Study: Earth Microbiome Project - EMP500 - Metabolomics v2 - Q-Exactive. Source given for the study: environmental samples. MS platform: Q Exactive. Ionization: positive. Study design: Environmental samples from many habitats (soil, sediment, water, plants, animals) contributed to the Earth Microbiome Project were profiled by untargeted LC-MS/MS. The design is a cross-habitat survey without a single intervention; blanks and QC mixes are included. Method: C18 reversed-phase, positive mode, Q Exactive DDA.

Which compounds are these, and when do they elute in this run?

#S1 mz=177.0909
91.0542 (4) [C7H7+ loss of C4H6O2]
115.0542 (3) [C9H7+ loss of C2H6O2]
117.0334 (5) [C8H5O+ loss of C3H8O]
117.0698 (10) [C9H9+ loss of C2H4O2]
121.0647 (20) [C8H9O+ loss of C3H4O]
131.0490 (3) [C9H7O+ loss of C2H6O]
145.0283 (14)
145.0648 (5) [C10H9O+ loss of CH4O]
146.0725 (46) [C10H10O+•]
147.0804 (7) [C10H11O+ loss of CH2O]
149.0596 (3) [C9H9O2+ loss of C2H4]
149.0960 (3) [C10H13O+ loss of CO]
162.0675 (9) [C10H10O2+•]
177.0909 (100) [C11H13O2+ precursor]
Result: Ion formula C11H13O2+; adduct and structure open. RT = 4.3 min

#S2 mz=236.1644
55.0547 (5) [C4H7+]
67.0545 (6) [C5H7+]
81.0700 (7) [C6H9+]
106.0727 (6)
121.0648 (72) [C8H9O+]
129.9956 (11)
134.0600 (9) [C8H8NO+]
136.0750 (13) [C8H10NO+]
138.0911 (28) [C8H12NO+ loss of C6H10O]
151.0391 (27)
165.8951 (6)
218.1183 (18)
218.1537 (55) [C14H20NO+ loss of H2O]
236.1637 (100) [C14H22NO2+ precursor]
Result: Ion C14H22NO2+, likely [M+H]+ of C14H21NO2; structure open. Likely class: Phenols. RT = 4.1 min

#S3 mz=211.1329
81.0700 (65) [C6H9+]
91.0540 (45) [C7H7+]
93.0698 (31) [C7H9+]
95.0855 (36) [C7H11+]
99.0442 (37) [C5H7O2+]
105.0698 (62) [C8H9+]
119.0854 (40) [C9H11+ loss of C3H8O3]
121.1015 (30)
123.1165 (30) [C9H15+ loss of C3H4O3]
133.1012 (76) [C10H13+ loss of C2H6O3]
147.1167 (100) [C11H15+ loss of CH2O2 + H2O]
151.1117 (80) [C10H15O+ loss of C2H4O2]
175.1121 (31) [C12H15O+ loss of 2 H2O]
193.1228 (34) [C12H17O2+ loss of H2O]
Result: Ion formula C12H19O3+; adduct and structure open. RT = 4.1 min

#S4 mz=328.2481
99.0806 (26) [C6H11O+]
100.1120 (40) [C6H14N+]
142.1227 (66) [C8H16NO+]
154.1227 (15) [C9H16NO+]
172.1328 (16) [C9H18NO2+]
196.1331 (33) [C11H18NO2+]
214.1441 (28) [C11H20NO3+]
282.1016 (23)
282.2422 (20) [C17H32NO2+ loss of CH2O2]
292.2275 (22) [C18H30NO2+ loss of 2 H2O]
293.2096 (23)
310.1636 (15)
310.2374 (39) [C18H32NO3+ loss of H2O]
328.2485 (100) [C18H34NO4+ precursor]
Result: Ion formula C18H34NO4+; adduct and structure open. RT = 3.8 min

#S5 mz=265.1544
72.0810 (5) [C4H10N+ (*CCCCN)]
89.1073 (5) [C4H13N2+ (*NCCCCN)]
145.0284 (19) [C9H5O2+]
149.1073 (2)
177.0546 (100) [C10H9O3+ feruloyl acylium]
247.2168 (7)
248.1280 (6) [C14H18NO3+ loss of NH3]
265.1550 (12) [C14H21N2O3+ precursor]
Result: Putatively Feruloylputrescine (C14H20N2O3, [M+H]+): c1(C=CC(=O)NCCCCN)ccc(O)c(OC)c1. Belongs to Cinnamic acids and derivatives. RT = 3.8 min

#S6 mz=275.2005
67.0545 (11) [C5H7+]
81.0701 (13) [C6H9+]
95.0854 (13) [C7H11+]
105.0697 (20) [C8H9+]
107.0855 (11) [C8H11+]
109.1012 (10) [C8H13+]
119.0854 (19) [C9H11+]
131.0850 (14) [C10H11+]
133.1011 (19) [C10H13+]
145.1011 (15) [C11H13+]
147.1167 (21) [C11H15+]
173.1323 (10) [C13H17+]
257.1896 (16) [C18H25O+ loss of H2O]
275.2004 (100) [C18H27O2+ precursor]
Result: Ion formula C18H27O2+; adduct and structure open. Likely class: Fatty Acyls. RT = 4.2 min

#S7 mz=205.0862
81.0700 (2)
117.0697 (2) [C9H9+ loss of C3H4O3]
121.1012 (5)
135.1169 (3)
145.0647 (6) [C10H9O+ loss of C2H4O2]
145.1011 (3)
162.0670 (2)
173.0595 (4) [C11H9O2+ loss of CH4O]
174.0675 (25) [C11H10O2+•]
175.0390 (6) [C10H7O3+ loss of C2H6]
177.0912 (3) [C11H13O2+ loss of CO]
187.1481 (3)
190.0624 (48) [C11H10O3+•]
205.0859 (100) [C12H13O3+ precursor]
Result: Ion formula C12H13O3+; adduct and structure open. RT = 4.3 min

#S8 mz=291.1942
81.0699 (18) [C6H9+]
93.0699 (20) [C7H9+]
95.0854 (15) [C7H11+]
107.0492 (14) [C7H7O+]
107.0855 (16) [C8H11+]
119.0856 (15) [C9H11+]
131.0856 (14) [C10H11+]
145.0284 (34) [C9H5O2+]
145.1011 (18) [C11H13+]
147.1165 (23) [C11H15+]
149.0958 (24) [C10H13O+]
171.1164 (14) [C13H15+]
177.0546 (100) [C10H9O3+]
273.1808 (30)
Result: Ion formula C18H27O3+; adduct and structure open. RT = 3.9 min

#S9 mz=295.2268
55.0547 (42) [C4H7+]
67.0546 (41) [C5H7+]
69.0702 (38) [C5H9+]
81.0700 (62) [C6H9+]
83.0857 (75) [C6H11+]
93.0699 (51) [C7H9+]
95.0855 (53) [C7H11+]
107.0855 (44) [C8H11+]
121.1012 (59)
135.1167 (38) [C10H15+]
147.1168 (45) [C11H15+]
161.0709 (31)
277.2162 (100) [C18H29O2+ loss of H2O]
295.2286 (46) [C18H31O3+ precursor]
Result: Ion formula C18H31O3+; adduct and structure open. RT = 4.0 min

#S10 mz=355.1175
137.0597 (42) [C8H9O2+]
153.0550 (39) [C8H9O3+]
167.0705 (26) [C9H11O3+]
201.0544 (100) [C12H9O3+]
235.0753 (49) [C16H11O2+]
263.0703 (62) [C17H11O3+ loss of C3H8O3]
267.1008 (23) [C17H15O3+ loss of C3H4O3]
280.0727 (25) [C17H12O4+•]
295.0966 (54) [C18H15O4+ loss of C2H4O2]
322.0836 (23) [C19H14O5+•]
323.0914 (38) [C19H15O5+ loss of CH4O]
327.1228 (25) [C19H19O5+ loss of CO]
337.1074 (70) [C20H17O5+ loss of H2O]
355.1178 (84) [C20H19O6+ precursor]
Result: Ion formula C20H19O6+; adduct and structure open. RT = 3.7 min

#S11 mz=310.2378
68.0498 (3) [C4H6N+]
70.0654 (2) [C4H8N+]
80.0496 (6) [C5H6N+]
110.0966 (1) [C7H12N+]
124.1120 (2) [C8H14N+]
138.1277 (34) [C9H16N+]
161.0470 (1)
164.0338 (1)
174.1276 (2)
192.1384 (11) [C12H18NO+]
210.1489 (11) [C12H20NO2+]
292.1920 (2)
292.2267 (11) [C18H30NO2+ loss of H2O]
310.2375 (100) [C18H32NO3+ precursor]
Result: Ion formula C18H32NO3+; adduct and structure open. RT = 3.6 min

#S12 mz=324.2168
204.1382 (2)
260.2011 (2)
288.1956 (31) [C18H26NO2+ loss of 2 H2O]
306.0761 (6)
306.2061 (100) [C18H28NO3+ loss of H2O]
324.2166 (15) [C18H30NO4+ precursor]
Result: Ion C18H30NO4+, likely [M+H]+ of C18H29NO4; structure open. RT = 3.7 min

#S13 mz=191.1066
79.0543 (11) [C6H7+]
93.0698 (14) [C7H9+ loss of C5H6O2]
105.0698 (12) [C8H9+ loss of C4H6O2]
107.0854 (12) [C8H11+ loss of C4H4O2]
119.0854 (11) [C9H11+ loss of C3H4O2]
121.1012 (15)
131.0855 (20) [C10H11+ loss of C2H4O2]
135.1168 (17) [C10H15+ loss of C2O2]
145.1011 (38) [C11H13+ loss of CH2O2]
148.0517 (20) [C9H8O2+•]
163.0753 (72) [C10H11O2+ loss of C2H4]
163.1116 (81) [C11H15O+ loss of CO]
173.0960 (34) [C12H13O+ loss of H2O]
191.1064 (100) [C12H15O2+ precursor]
Result: Ion formula C12H15O2+; adduct and structure open. RT = 3.5 min

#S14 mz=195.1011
67.0544 (5) [C5H7+]
81.0701 (8) [C6H9+]
91.0542 (4) [C7H7+]
93.0700 (10) [C7H9+]
107.0856 (9) [C8H11+ loss of C3H4O3]
121.1011 (4)
135.0804 (7) [C9H11O+ loss of C2H4O2]
135.1168 (12)
136.0474 (5)
149.1324 (5)
163.0752 (9) [C10H11O2+ loss of CH4O]
177.0909 (4) [C11H13O2+ loss of H2O]
177.1269 (4)
195.1021 (100) [C11H15O3+ precursor]
Result: Ion formula C11H15O3+; adduct and structure open. RT = 4.0 min

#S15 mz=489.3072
57.9259 (2)
70.0654 (100) [C4H8N+]
86.0964 (31) [C5H12N+]
94.9375 (3)
95.9901 (2)
120.0806 (14) [C8H10N+]
130.1747 (2)
199.1809 (5) [C11H23N2O+]
227.1756 (3)
229.1546 (61) [C11H21N2O3+]
233.1629 (5)
263.1389 (47) [C14H19N2O3+]
Result: Ion formula C26H41N4O5+; adduct and structure open. Likely class: Polypeptides. RT = 3.7 min

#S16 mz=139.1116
55.0547 (18) [C4H7+ loss of C5H8O]
56.9653 (30)
57.0339 (6) [C3H5O+ loss of C6H10]
67.0545 (15) [C5H7+ loss of C4H8O]
69.0338 (8) [C4H5O+ loss of C5H10]
69.0702 (43) [C5H9+ loss of C4H6O]
79.0544 (22) [C6H7+ loss of C3H8O]
81.0700 (33) [C6H9+ loss of C3H6O]
83.0492 (43) [C5H7O+ loss of C4H8]
93.0699 (43) [C7H9+ loss of C2H6O]
95.0854 (46) [C7H11+ loss of C2H4O]
97.0648 (25) [C6H9O+ loss of C3H6]
121.1011 (39)
139.1116 (100) [C9H15O+ precursor]
Result: Ion formula C9H15O+; adduct and structure open. RT = 3.8 min

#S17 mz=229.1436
57.0340 (15) [C3H5O+]
59.0496 (4) [C3H7O+]
67.0546 (60) [C5H7+]
70.0655 (5)
71.0494 (5) [C4H7O+]
81.0700 (7) [C6H9+]
83.0856 (6) [C6H11+]
95.0856 (8) [C7H11+]
109.1012 (100) [C8H13+]
119.0854 (9) [C9H11+]
137.0964 (6) [C9H13O+ loss of C3H8O3]
155.1064 (10) [C9H15O2+ loss of C3H6O2]
173.1174 (26) [C9H17O3+ loss of C3H4O]
229.1422 (33) [C12H21O4+ precursor]
Result: Ion C12H21O4+, likely [M+H]+ of C12H20O4; structure open. RT = 4.3 min

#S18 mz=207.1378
95.0855 (8) [C7H11+]
105.0698 (7) [C8H9+]
119.0491 (12) [C8H7O+ loss of C5H12O]
119.0855 (7) [C9H11+ loss of C4H8O2]
123.0804 (35) [C8H11O+ loss of C5H8O]
147.0440 (10)
149.0960 (7) [C10H13O+ loss of C3H6O]
151.0754 (25) [C9H11O2+ loss of C4H8]
161.1324 (10) [C12H17+ loss of CH2O2]
171.1167 (11) [C13H15+ loss of 2 H2O]
174.1036 (6)
179.0706 (6)
189.1273 (100) [C13H17O+ loss of H2O]
207.1377 (67) [C13H19O2+ precursor]
Result: Ion formula C13H19O2+; adduct and structure open. RT = 3.8 min

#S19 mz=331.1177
116.1070 (7)
126.1278 (3)
131.0491 (3)
144.1382 (17)
145.1417 (5)
151.0390 (24) [C8H7O3+]
161.0598 (4)
173.1173 (4)
179.0702 (16) [C10H11O3+]
207.0652 (100) [C11H11O4+]
285.1853 (3)
288.1219 (3)
313.1826 (3)
331.1173 (10) [C18H19O6+ precursor]
Result: Ion C18H19O6+, likely [M+H]+ of C18H18O6; structure open. RT = 4.1 min.
Possible structures for C18H18O6 [M+H]+ (probability): 1,4-bis(2-hydroxy-4-methoxyphenyl)butane-1,4-dione, COc1ccc(C(=O)CCC(=O)c2ccc(OC)cc2O)c(O)c1 8% | COc1cc(C(=O)CCC(=O)c2ccc(O)c(OC)c2)ccc1O (in silico) 4% | bis(2-methoxyphenyl) butanedioate, COc1ccccc1OC(=O)CCC(=O)Oc1ccccc1OC 3% | not listed 85%

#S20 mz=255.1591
71.0859 (50) [C5H11+]
81.0338 (38) [C5H5O+]
81.0701 (39) [C6H9+]
93.0700 (43) [C7H9+]
95.0855 (65) [C7H11+]
99.0804 (59) [C6H11O+]
109.1011 (40) [C8H13+]
137.0962 (38) [C9H13O+]
155.1066 (100) [C9H15O2+]
195.1377 (79) [C12H19O2+ loss of C2H4O2]
199.0756 (42)
219.1378 (49) [C14H19O2+ loss of 2 H2O]
237.1485 (55) [C14H21O3+ loss of H2O]
255.1572 (76) [C14H23O4+ precursor]
Result: Ion formula C14H23O4+; adduct and structure open. RT = 3.9 min

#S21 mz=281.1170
105.0699 (5) [C8H9+]
107.0490 (5) [C7H7O+]
133.0647 (100) [C9H9O+]
149.0596 (10) [C9H9O2+]
235.1112 (2)
245.0960 (6) [C18H13O+ loss of 2 H2O]
263.1063 (17) [C18H15O2+ loss of H2O]
281.1172 (24) [C18H17O3+ precursor]
Result: Ion formula C18H17O3+; adduct and structure open. Likely class: Furanoid lignans. RT = 4.3 min

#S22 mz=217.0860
69.0702 (10) [C5H9+]
83.0857 (7)
93.0699 (7) [C7H9+]
107.0853 (8)
143.0854 (12) [C11H11+ loss of C2H2O3]
157.1008 (9)
161.0958 (7) [C11H13O+ loss of C2O2]
171.0805 (21) [C12H11O+ loss of CH2O2]
171.1166 (9)
181.0644 (7) [C13H9O+ loss of 2 H2O]
189.1275 (7)
199.0753 (100) [C13H11O2+ loss of H2O]
199.1475 (9)
217.0852 (22) [C13H13O3+ precursor]
Result: Ion formula C13H13O3+; adduct and structure open. RT = 3.9 min

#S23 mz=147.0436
84.0808 (2)
91.0542 (40) [C7H7+ loss of C2O2]
105.0699 (9)
119.0491 (100) [C8H7O+ loss of CO]
119.0856 (9)
123.9643 (6)
124.0149 (20)
142.0252 (3)
147.0440 (86) [C9H7O2+ precursor]
Result: Ion formula C9H7O2+; adduct and structure open. RT = 3.8 min

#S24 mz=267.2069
69.0702 (3) [C5H9+]
79.0545 (2)
81.0698 (3)
119.0853 (3) [C9H11+]
133.1008 (3) [C10H13+]
147.0798 (5)
165.0910 (4) [C10H13O2+]
205.1221 (10)
205.1694 (6) [C13H21N2+ loss of C2H6O2]
207.1015 (17)
207.1855 (19) [C13H23N2+ loss of C2H4O2]
221.2016 (9) [C14H25N2+ loss of CH2O2]
249.1962 (66) [C15H25N2O+ loss of H2O]
267.2065 (100) [C15H27N2O2+ precursor]
Result: Tentative composition C15H27N2O2+. RT = 4.1 min

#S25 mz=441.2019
72.0810 (2)
89.1073 (3)
117.0333 (2) [C8H5O+]
145.0283 (25) [C9H5O2+]
177.0544 (100) [C10H9O3+]
248.1279 (4) [C14H18NO3+]
265.1544 (27) [C14H21N2O3+]
Result: [M+H]+ of C24H28N2O6. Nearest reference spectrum Diferuloyl putrescine, COc1cc(C=CC(=O)NCCCCNC(=O)C=Cc2ccc(O)c(OC)c2)ccc1O; the fit is partial, so an isomer is as likely. Class: Phenols. RT = 3.7 min

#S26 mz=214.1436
60.0448 (100) [C2H6NO+]
67.0546 (16) [C5H7+]
88.0394 (12) [C3H6NO2+]
93.0698 (11) [C7H9+]
95.0491 (9) [C6H7O+]
95.0856 (87) [C7H11+]
109.1012 (47) [C8H13+]
112.1121 (36) [C7H14N+]
119.0854 (9) [C9H11+ loss of C2H9NO3]
137.0961 (72) [C9H13O+ loss of C2H7NO2]
154.1227 (63) [C9H16NO+ loss of C2H4O2]
155.1064 (13) [C9H15O2+ loss of C2H5NO]
172.1330 (20) [C9H18NO2+ loss of C2H2O]
214.1435 (83) [C11H20NO3+ precursor]
Result: Ion formula C11H20NO3+; adduct and structure open. Likely class: Carboxylic acids and derivatives. RT = 3.8 min

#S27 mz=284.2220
82.0652 (4) [C5H8N+]
96.0808 (4)
124.0757 (20) [C7H10NO+]
128.0701 (3)
142.0863 (100) [C7H12NO2+]
224.2012 (5) [C14H26NO+ loss of C2H4O2]
266.2119 (4)
284.2227 (25) [C16H30NO3+ precursor]
Result: Ion formula C16H30NO3+; adduct and structure open. RT = 4.1 min

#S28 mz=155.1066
55.0547 (25) [C4H7+]
67.0546 (50) [C5H7+ loss of C4H8O2]
71.0494 (31) [C4H7O+ loss of C5H8O]
71.0858 (48) [C5H11+ loss of C4H4O2]
72.9374 (24)
81.0700 (12) [C6H9+ loss of C3H6O2]
85.0285 (32) [C4H5O2+ loss of C5H10]
93.0698 (17) [C7H9+ loss of C2H6O2]
95.0491 (21) [C6H7O+ loss of C3H8O]
95.0855 (100) [C7H11+ loss of C2H4O2]
99.0804 (22) [C6H11O+ loss of C3H4O]
109.1012 (46) [C8H13+ loss of CH2O2]
113.9636 (42)
131.9742 (20)
Result: Ion formula C9H15O2+; adduct and structure open. RT = 4.0 min.
Possible structures (probability): 5-pentyl-3H-furan-2-one, CCCCCC1=CCC(=O)O1 as [M+H]+ 10% | 4-oxononanoic acid, CCCCCC(=O)CCC(=O)O as [M+H-H2O]+ 6% | not listed 84%
